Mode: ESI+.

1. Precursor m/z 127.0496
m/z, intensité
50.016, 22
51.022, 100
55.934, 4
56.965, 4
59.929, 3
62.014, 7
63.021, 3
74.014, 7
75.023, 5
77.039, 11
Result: Likely formula C5H6N2O2 ([M+H]+, ion C5H7N2O2+). (p = 0.98). Observed at 0.6 min.
Assigned peaks: 51.022 = C4H3+ loss of CH4N2O2

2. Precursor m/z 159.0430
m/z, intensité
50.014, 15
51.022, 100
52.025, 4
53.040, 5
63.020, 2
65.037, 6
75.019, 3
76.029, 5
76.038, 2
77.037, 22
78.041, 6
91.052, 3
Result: Composition C10H7O2+; not identified further. (p = 1.00). Observed at 1.5 min.
Assigned peaks: 51.022 = C4H3+ | 77.037 = C6H5+ loss of C4H2O2

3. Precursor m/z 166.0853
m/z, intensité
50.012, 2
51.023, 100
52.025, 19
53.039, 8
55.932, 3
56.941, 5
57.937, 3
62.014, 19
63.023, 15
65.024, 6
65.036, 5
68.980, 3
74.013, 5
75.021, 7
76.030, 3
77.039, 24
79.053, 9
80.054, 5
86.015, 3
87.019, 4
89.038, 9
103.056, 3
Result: Composition C9H12NO2+; not identified further. (p = 1.00). Observed at 1.7 min.
Assigned peaks: 51.023 = C4H3+ | 53.039 = C4H5+ | 63.023 = C5H3+ | 77.039 = C6H5+ loss of C3H7NO2 | 79.053 = C6H7+ loss of C3H5NO2 | 89.038 = C7H5+ loss of C2H7NO2

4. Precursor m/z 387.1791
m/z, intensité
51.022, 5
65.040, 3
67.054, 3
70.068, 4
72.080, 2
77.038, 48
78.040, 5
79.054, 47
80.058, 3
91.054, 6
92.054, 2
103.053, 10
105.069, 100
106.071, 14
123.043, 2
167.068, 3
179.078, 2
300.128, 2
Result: Formula C22H26O6 ([M+H]+), rings plus double bonds: 10. No structure assigned. Observed at 2.0 min.
Assigned peaks: 51.022 = C4H3+ | 77.038 = C6H5+ | 79.054 = C6H7+ | 91.054 = C7H7+ | 103.053 = C8H7+ | 105.069 = C8H9+

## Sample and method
Organism: Antarctic bacteria
Mass spectrometer: Agilent QTOF
Medium: IMA
Project: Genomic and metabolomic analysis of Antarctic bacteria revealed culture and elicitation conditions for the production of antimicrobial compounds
